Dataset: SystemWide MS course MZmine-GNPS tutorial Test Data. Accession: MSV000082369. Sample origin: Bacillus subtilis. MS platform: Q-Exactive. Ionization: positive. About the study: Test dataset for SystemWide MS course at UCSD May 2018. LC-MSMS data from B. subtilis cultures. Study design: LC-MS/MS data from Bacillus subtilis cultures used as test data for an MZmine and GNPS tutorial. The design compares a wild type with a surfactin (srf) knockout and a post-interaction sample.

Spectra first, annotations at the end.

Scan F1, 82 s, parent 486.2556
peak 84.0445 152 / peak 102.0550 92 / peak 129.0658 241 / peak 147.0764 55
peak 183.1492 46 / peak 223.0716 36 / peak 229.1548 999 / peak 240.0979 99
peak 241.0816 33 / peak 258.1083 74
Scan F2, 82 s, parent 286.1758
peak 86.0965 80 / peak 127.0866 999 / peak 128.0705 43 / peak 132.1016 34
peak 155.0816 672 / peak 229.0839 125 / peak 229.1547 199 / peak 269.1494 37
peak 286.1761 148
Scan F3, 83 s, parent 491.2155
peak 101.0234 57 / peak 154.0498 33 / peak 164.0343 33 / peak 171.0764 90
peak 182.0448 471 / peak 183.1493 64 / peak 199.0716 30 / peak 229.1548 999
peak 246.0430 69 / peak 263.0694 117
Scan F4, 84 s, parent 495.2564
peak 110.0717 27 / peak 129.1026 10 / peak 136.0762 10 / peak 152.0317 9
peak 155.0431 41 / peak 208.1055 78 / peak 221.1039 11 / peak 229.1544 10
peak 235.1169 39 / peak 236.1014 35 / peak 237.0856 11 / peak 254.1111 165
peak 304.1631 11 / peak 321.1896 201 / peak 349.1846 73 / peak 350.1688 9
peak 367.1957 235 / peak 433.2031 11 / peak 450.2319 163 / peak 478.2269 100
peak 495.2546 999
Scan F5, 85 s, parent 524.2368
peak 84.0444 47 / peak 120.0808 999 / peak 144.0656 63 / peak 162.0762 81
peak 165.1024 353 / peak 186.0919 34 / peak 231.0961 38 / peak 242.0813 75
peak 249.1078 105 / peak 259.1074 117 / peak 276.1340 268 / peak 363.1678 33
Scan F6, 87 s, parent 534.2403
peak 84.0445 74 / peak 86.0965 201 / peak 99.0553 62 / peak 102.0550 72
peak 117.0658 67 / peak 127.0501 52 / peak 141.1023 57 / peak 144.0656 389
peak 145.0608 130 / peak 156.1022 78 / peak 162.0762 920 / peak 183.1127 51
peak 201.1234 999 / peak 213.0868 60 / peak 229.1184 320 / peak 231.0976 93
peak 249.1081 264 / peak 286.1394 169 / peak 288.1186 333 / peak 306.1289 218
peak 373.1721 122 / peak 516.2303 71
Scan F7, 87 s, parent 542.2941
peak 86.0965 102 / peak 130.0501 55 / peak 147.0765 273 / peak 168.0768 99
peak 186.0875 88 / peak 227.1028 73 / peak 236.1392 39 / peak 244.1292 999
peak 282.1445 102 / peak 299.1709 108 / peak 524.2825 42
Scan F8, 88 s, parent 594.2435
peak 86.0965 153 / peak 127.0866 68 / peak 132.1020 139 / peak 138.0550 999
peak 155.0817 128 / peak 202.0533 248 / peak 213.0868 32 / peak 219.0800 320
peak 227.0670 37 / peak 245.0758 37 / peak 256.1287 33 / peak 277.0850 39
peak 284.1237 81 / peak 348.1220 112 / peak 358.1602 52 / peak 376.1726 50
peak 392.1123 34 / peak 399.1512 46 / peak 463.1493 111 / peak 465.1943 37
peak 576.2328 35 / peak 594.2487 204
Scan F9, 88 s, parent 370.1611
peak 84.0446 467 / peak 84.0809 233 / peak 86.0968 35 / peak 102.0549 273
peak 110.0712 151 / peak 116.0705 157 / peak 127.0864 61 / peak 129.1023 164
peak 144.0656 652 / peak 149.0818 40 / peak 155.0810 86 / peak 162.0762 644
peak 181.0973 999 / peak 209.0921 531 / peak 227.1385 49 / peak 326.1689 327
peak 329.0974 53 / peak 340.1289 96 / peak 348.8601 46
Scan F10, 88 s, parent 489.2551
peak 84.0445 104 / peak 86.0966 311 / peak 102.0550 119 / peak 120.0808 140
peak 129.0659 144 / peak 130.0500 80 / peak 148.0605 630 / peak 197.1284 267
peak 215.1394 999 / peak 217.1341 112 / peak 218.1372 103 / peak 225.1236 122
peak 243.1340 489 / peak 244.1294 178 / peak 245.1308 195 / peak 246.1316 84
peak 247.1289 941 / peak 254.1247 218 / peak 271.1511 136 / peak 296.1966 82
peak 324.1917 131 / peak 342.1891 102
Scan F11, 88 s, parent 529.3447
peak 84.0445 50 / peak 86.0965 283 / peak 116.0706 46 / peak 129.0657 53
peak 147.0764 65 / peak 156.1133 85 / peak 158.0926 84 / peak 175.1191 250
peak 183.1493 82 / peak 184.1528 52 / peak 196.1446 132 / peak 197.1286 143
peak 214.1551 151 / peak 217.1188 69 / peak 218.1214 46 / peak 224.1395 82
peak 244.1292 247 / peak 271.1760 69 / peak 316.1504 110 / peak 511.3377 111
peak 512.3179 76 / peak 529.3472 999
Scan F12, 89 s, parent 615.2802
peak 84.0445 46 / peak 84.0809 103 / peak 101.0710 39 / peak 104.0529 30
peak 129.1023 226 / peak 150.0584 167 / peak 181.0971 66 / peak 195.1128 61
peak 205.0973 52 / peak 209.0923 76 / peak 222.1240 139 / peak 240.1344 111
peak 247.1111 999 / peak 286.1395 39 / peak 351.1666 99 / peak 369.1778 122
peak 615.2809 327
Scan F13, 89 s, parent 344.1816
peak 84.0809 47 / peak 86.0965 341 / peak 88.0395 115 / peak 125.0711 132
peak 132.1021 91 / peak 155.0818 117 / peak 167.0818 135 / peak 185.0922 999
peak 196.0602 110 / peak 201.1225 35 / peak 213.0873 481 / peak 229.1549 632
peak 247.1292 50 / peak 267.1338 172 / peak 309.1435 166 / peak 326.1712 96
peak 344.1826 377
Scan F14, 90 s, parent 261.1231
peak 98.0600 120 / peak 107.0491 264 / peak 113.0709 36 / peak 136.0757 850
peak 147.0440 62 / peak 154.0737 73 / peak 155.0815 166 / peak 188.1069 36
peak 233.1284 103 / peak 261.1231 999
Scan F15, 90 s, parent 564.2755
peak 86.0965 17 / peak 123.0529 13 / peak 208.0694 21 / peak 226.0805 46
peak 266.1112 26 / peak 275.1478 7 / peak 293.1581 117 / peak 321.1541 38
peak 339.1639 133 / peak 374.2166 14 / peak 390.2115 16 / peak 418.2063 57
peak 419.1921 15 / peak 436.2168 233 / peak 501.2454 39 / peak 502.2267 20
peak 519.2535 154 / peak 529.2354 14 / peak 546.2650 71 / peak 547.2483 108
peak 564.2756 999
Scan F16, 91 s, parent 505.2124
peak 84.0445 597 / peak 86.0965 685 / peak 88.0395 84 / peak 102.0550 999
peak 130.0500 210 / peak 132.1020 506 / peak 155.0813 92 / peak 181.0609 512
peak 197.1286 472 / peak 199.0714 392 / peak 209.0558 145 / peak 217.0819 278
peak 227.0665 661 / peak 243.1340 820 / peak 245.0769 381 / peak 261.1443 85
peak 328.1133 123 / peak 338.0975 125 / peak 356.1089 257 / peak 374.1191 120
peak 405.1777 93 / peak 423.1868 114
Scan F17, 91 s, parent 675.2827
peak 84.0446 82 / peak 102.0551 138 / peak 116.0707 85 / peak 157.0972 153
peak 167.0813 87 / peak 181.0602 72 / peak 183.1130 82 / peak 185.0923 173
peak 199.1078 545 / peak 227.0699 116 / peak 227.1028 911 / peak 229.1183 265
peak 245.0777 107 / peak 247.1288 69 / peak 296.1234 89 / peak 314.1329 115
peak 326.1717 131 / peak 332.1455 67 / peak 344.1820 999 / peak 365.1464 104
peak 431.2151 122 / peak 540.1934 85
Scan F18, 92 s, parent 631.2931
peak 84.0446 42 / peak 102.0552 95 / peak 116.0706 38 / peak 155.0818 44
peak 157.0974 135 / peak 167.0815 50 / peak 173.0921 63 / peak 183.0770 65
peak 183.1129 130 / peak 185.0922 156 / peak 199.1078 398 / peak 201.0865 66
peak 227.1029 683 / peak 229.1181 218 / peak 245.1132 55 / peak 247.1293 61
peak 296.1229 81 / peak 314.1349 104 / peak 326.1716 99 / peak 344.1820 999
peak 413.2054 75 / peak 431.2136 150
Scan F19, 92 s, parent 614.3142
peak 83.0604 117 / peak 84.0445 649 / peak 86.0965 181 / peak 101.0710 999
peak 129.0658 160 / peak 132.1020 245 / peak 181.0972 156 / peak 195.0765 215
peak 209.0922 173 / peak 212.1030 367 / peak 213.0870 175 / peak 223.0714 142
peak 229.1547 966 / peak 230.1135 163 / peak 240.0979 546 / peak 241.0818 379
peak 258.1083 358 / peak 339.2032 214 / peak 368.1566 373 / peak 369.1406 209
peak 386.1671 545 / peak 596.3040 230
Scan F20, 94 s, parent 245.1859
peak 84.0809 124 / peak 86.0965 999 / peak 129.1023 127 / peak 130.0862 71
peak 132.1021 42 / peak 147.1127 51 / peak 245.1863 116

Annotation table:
F1 (486.2556): Ion formula C21H36N5O8+; adduct and structure open.
Annotated peaks: 258.1083: C10H16N3O5+; 240.0979: C10H14N3O4+; 229.1548: C11H21N2O3+; 183.1492: C10H19N2O+; 147.0764: C5H11N2O3+; 129.0658: C5H9N2O2+; 102.0550: C4H8NO2+; 84.0445: C4H6NO+
F2 (286.1758): Likely formula C13H23N3O4 ([M+H]+, ion C13H24N3O4+). Likely class: Polypeptides.
Structure candidates for C13H23N3O4 [M+H]+, most likely first: Gly-Pro-Leu, CC(C)CC(NC(=O)C1CCCN1C(=O)CN)C(=O)O, p=0.23; Gly-Pro-Ile, CCC(C)C(NC(=O)C1CCCN1C(=O)CN)C(=O)O, p=0.19; none of these, p=0.58
Annotated peaks: 286.1761: C13H24N3O4+ (precursor); 229.1547: C11H21N2O3+ loss of C2H3NO; 155.0816: C7H11N2O2+; 128.0705: C6H10NO2+; 127.0866: C6H11N2O+; 86.0965: C5H12N+
F3 (491.2155): Ion formula C20H35N4O8S+; adduct and structure open. Likely class: Polypeptides.
Annotated peaks: 246.0430: C9H12NO5S+; 229.1548: C11H21N2O3+; 183.1493: C10H19N2O+; 182.0448: C8H8NO4+; 171.0764: C7H11N2O3+; 101.0234: C4H5O3+
F4 (495.2564): Likely formula C20H36N6O7 ([M+Na]+, ion C20H36N6NaO7+). Likely class: Polypeptides.
Annotated peaks: 495.2546: C20H36N6NaO7+ (precursor); 478.2269: C20H33N5NaO7+ loss of NH3; 450.2319: C19H33N5NaO6+ loss of CH3NO; 367.1957: C15H28N4NaO5+; 254.1111: C9H17N3NaO4+; 236.1014: C9H15N3NaO3+; 229.1544: C11H21N2O3+; 221.1039: C10H13N4O2+; 208.1055: C8H15N3NaO2+; 155.0431: C4H8N2NaO3+; 152.0317: C5H7NNaO3+; 136.0762: C8H10NO+; 129.1026: C6H13N2O+; 110.0717: C5H8N3+
F5 (524.2368): Likely formula C23H33N5O9 ([M+H]+, ion C23H34N5O9+). Likely class: Polypeptides.
Annotated peaks: 276.1340: C14H18N3O3+; 259.1074: C14H15N2O3+; 249.1078: C9H17N2O6+; 242.0813: C14H12NO3+; 165.1024: C9H13N2O+; 162.0762: C6H12NO4+; 144.0656: C6H10NO3+; 120.0808: C8H10N+; 84.0444: C4H6NO+
F6 (534.2403): Likely formula C21H35N5O11 ([M+H]+, ion C21H36N5O11+). Likely class: Polypeptides.
Annotated peaks: 516.2303: C21H34N5O10+ loss of H2O; 306.1289: C11H20N3O7+; 288.1186: C11H18N3O6+; 286.1394: C12H20N3O5+; 249.1081: C9H17N2O6+; 231.0976: C9H15N2O5+; 229.1184: C10H17N2O4+; 213.0868: C9H13N2O4+; 201.1234: C9H17N2O3+; 183.1127: C9H15N2O2+; 162.0762: C6H12NO4+; 156.1022: C8H14NO2+; 145.0608: C5H9N2O3+; 144.0656: C6H10NO3+; 141.1023: C7H13N2O+; 127.0501: C5H7N2O2+; 117.0658: C4H9N2O2+; 102.0550: C4H8NO2+; 99.0553: C4H7N2O+; 86.0965: C5H12N+; 84.0445: C4H6NO+
F7 (542.2941): Likely formula C23H39N7O8 ([M+H]+, ion C23H40N7O8+). Likely class: Polypeptides.
Structure candidates for C23H39N7O8 [M+H]+, most likely first: CC(C)CC(NC(=O)CNC(=O)C(N)CCC(N)=O)C(=O)N1CCCC1C(=O)NC(CCC(N)=O)C(=O)O (in silico), p=0.10; CCC(C)C(NC(=O)CNC(=O)C(N)CCC(N)=O)C(=O)N1CCCC1C(=O)NC(CCC(N)=O)C(=O)O (in silico), p=0.03; none of these, p=0.87
Annotated peaks: 524.2825: C23H38N7O7+ loss of H2O; 282.1445: C13H20N3O4+; 244.1292: C10H18N3O4+; 227.1028: C10H15N2O4+; 186.0875: C7H12N3O3+; 168.0768: C7H10N3O2+; 147.0765: C5H11N2O3+; 130.0501: C5H8NO3+; 86.0965: C5H12N+
F8 (594.2435): Likely formula C23H39N5O11S ([M+H]+, ion C23H40N5O11S+).
Annotated peaks: 594.2487: C23H40N5O11S+ (precursor); 463.1493: C17H27N4O9S+; 399.1512: C16H23N4O8+; 376.1726: C15H26N3O8+; 358.1602: C15H24N3O7+; 348.1220: C13H22N3O6S+; 284.1237: C12H18N3O5+; 202.0533: C8H12NO3S+; 155.0817: C7H11N2O2+; 138.0550: C7H8NO2+; 132.1020: C6H14NO2+; 127.0866: C6H11N2O+; 86.0965: C5H12N+
F9 (370.1611): Ion formula C16H24N3O7+; adduct and structure open.
Annotated peaks: 227.1385: C11H19N2O3+; 209.0921: C10H13N2O3+; 181.0973: C9H13N2O2+; 162.0762: C6H12NO4+; 155.0810: C7H11N2O2+; 149.0818: C6H13O4+; 144.0656: C6H10NO3+; 129.1023: C6H13N2O+; 127.0864: C6H11N2O+; 116.0705: C5H10NO2+; 110.0712: C5H8N3+; 102.0549: C4H8NO2+; 84.0809: C5H10N+; 84.0446: C4H6NO+
F10 (489.2551): Likely formula C21H36N4O9 ([M+H]+, ion C21H37N4O9+). Likely class: Polypeptides.
Annotated peaks: 324.1917: C16H26N3O4+; 296.1966: C15H26N3O3+; 271.1511: C9H23N2O7+; 254.1247: C9H20NO7+; 247.1289: C10H19N2O5+; 244.1294: C10H18N3O4+; 243.1340: C11H19N2O4+; 225.1236: C11H17N2O3+; 217.1341: C13H17N2O+; 215.1394: C10H19N2O3+; 197.1284: C10H17N2O2+; 148.0605: C5H10NO4+; 130.0500: C5H8NO3+; 129.0659: C5H9N2O2+; 120.0808: C8H10N+; 102.0550: C4H8NO2+; 86.0966: C5H12N+; 84.0445: C4H6NO+
F11 (529.3447): Likely formula C23H44N8O6 ([M+H]+, ion C23H45N8O6+). Likely class: Polypeptides.
Annotated peaks: 529.3472: C23H45N8O6+ (precursor); 512.3179: C23H42N7O6+ loss of NH3; 511.3377: C23H43N8O5+ loss of H2O; 316.1504: C13H22N3O6+; 271.1760: C12H23N4O3+; 244.1292: C10H18N3O4+; 224.1395: C11H18N3O2+; 214.1551: C10H20N3O2+; 197.1286: C10H17N2O2+; 196.1446: C10H18N3O+; 183.1493: C10H19N2O+; 175.1191: C6H15N4O2+; 158.0926: C6H12N3O2+; 156.1133: C7H14N3O+; 147.0764: C5H11N2O3+; 129.0657: C5H9N2O2+; 116.0706: C5H10NO2+; 86.0965: C5H12N+; 84.0445: C4H6NO+
F12 (615.2802): Likely formula C26H42N6O9S ([M+H]+, ion C26H43N6O9S+). Likely class: Polypeptides.
Structure candidates for C26H42N6O9S [M+H]+, most likely first: CSCCC(NC(=O)C1CCCN1C(=O)C(CCC(=O)O)NC(=O)C(CCCCN)NC(=O)C1CCC(=O)N1)C(=O)O (in silico), p=0.23; none of these, p=0.77
Annotated peaks: 615.2809: C26H43N6O9S+ (precursor); 369.1778: C16H25N4O6+; 240.1344: C11H18N3O3+; 222.1240: C11H16N3O2+; 209.0923: C10H13N2O3+; 205.0973: C11H13N2O2+; 195.1128: C10H15N2O2+; 181.0971: C9H13N2O2+; 150.0584: C5H12NO2S+; 129.1023: C6H13N2O+; 84.0809: C5H10N+; 84.0445: C4H6NO+
F13 (344.1816): Ion formula C15H26N3O6+; adduct and structure open. May be an in-source fragment of F17.
Annotated peaks: 344.1826: C15H26N3O6+ (precursor); 326.1712: C15H24N3O5+ loss of H2O; 309.1435: C15H21N2O5+ loss of H2O + NH3; 267.1338: C13H19N2O4+ loss of C2H7NO2; 247.1292: C10H19N2O5+ loss of C5H7NO; 229.1549: C11H21N2O3+; 213.0873: C9H13N2O4+; 196.0602: C9H10NO4+; 185.0922: C8H13N2O3+; 167.0818: C8H11N2O2+; 155.0818: C7H11N2O2+; 132.1021: C6H14NO2+; 125.0711: C6H9N2O+; 88.0395: C3H6NO2+; 86.0965: C5H12N+; 84.0809: C5H10N+
F14 (261.1231): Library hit: cyclo(tyrosyl-prolyl); C14H16N2O3; [M+H]+; O=C1C(Cc2ccc(O)cc2)N=C(O)C2CCCN12. (Organic acids and derivatives / Carboxylic acids and derivatives).
Annotated peaks: 261.1231: C14H17N2O3+ (precursor); 233.1284: C13H17N2O2+ loss of CO; 188.1069: C12H14NO+ loss of C2H3NO2; 155.0815: C7H11N2O2+; 147.0440: C9H7O2+; 136.0757: C8H10NO+ tyrosine immonium; 113.0709: C5H9N2O+; 107.0491: C7H7O+ hydroxybenzyl; 98.0600: C5H8NO+
F15 (564.2755): Likely formula C23H39N7O8 ([M+Na]+, ion C23H39N7NaO8+). Likely class: Polypeptides.
Annotated peaks: 564.2756: C23H39N7NaO8+ (precursor); 547.2483: C23H36N6NaO8+ loss of NH3; 546.2650: C23H37N7NaO7+ loss of H2O; 519.2535: C22H36N6NaO7+ loss of CH3NO; 502.2267: C22H33N5NaO7+ loss of CH6N2O; 501.2454: C22H34N6NaO6+ loss of CH5NO2; 266.1112: C10H17N3NaO4+; 208.0694: C7H11N3NaO3+; 123.0529: C4H8N2NaO+; 86.0965: C5H12N+
F16 (505.2124): Likely formula C20H32N4O11 ([M+H]+, ion C20H33N4O11+). Likely class: Polypeptides.
Annotated peaks: 374.1191: C14H20N3O9+; 356.1089: C14H18N3O8+; 328.1133: C13H18N3O7+; 261.1443: C11H21N2O5+; 245.0769: C9H13N2O6+; 243.1340: C11H19N2O4+; 227.0665: C9H11N2O5+; 217.0819: C8H13N2O5+; 209.0558: C9H9N2O4+; 199.0714: C8H11N2O4+; 197.1286: C10H17N2O2+; 181.0609: C8H9N2O3+; 155.0813: C7H11N2O2+; 132.1020: C6H14NO2+; 130.0500: C5H8NO3+; 102.0550: C4H8NO2+; 88.0395: C3H6NO2+; 86.0965: C5H12N+; 84.0445: C4H6NO+
F17 (675.2827): Likely formula C27H42N6O14 ([M+H]+, ion C27H43N6O14+). Likely class: Polypeptides.
Annotated peaks: 540.1934: C22H30N5O11+; 431.2151: C18H31N4O8+; 365.1464: C16H21N4O6+; 344.1820: C15H26N3O6+; 332.1455: C13H22N3O7+; 326.1717: C15H24N3O5+; 296.1234: C13H18N3O5+; 247.1288: C10H19N2O5+; 229.1183: C10H17N2O4+; 227.1028: C10H15N2O4+; 227.0699: C14H11O3+; 199.1078: C9H15N2O3+; 185.0923: C8H13N2O3+; 183.1130: C9H15N2O2+; 181.0602: C8H9N2O3+; 167.0813: C8H11N2O2+; 157.0972: C7H13N2O2+; 116.0707: C5H10NO2+; 102.0551: C4H8NO2+; 84.0446: C4H6NO+
F18 (631.2931): Likely formula C26H42N6O12 ([M+H]+, ion C26H43N6O12+). Likely class: Polypeptides.
Annotated peaks: 344.1820: C15H26N3O6+; 326.1716: C15H24N3O5+; 314.1349: C13H20N3O6+; 245.1132: C10H17N2O5+; 229.1181: C10H17N2O4+; 227.1029: C10H15N2O4+; 201.0865: C8H13N2O4+; 199.1078: C9H15N2O3+; 185.0922: C8H13N2O3+; 183.1129: C9H15N2O2+; 183.0770: C8H11N2O3+; 173.0921: C7H13N2O3+; 167.0815: C8H11N2O2+; 157.0974: C7H13N2O2+; 155.0818: C7H11N2O2+; 102.0552: C4H8NO2+; 84.0446: C4H6NO+
F19 (614.3142): Likely formula C26H43N7O10 ([M+H]+, ion C26H44N7O10+). Likely class: Polypeptides.
Annotated peaks: 596.3040: C26H42N7O9+ loss of H2O; 386.1671: C15H24N5O7+; 369.1406: C15H21N4O7+; 258.1083: C10H16N3O5+; 241.0818: C10H13N2O5+; 240.0979: C10H14N3O4+; 230.1135: C9H16N3O4+; 229.1547: C11H21N2O3+; 223.0714: C10H11N2O4+; 213.0870: C9H13N2O4+; 212.1030: C9H14N3O3+; 209.0922: C10H13N2O3+; 195.0765: C9H11N2O3+; 181.0972: C9H13N2O2+; 132.1020: C6H14NO2+; 129.0658: C5H9N2O2+; 101.0710: C4H9N2O+; 86.0965: C5H12N+; 84.0445: C4H6NO+; 83.0604: C4H7N2+
F20 (245.1859): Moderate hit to Leucylleucine, O=C(O)C(CC(C)C)NC(=O)C(N)CC(C)C; C12H24N2O3 as [M+H]+. The formula is firmer than the structure. Ambiguous: H-Leu-Ile-OH (CCC(C)C(NC(=O)C(N)CC(C)C)C(=O)O) fits too. Compound class: Carboxylic acids and derivatives.
Annotated peaks: 245.1863: C12H25N2O3+ (precursor); 147.1127: C6H15N2O2+ loss of C6H10O; 132.1021: C6H14NO2+; 86.0965: C5H12N+
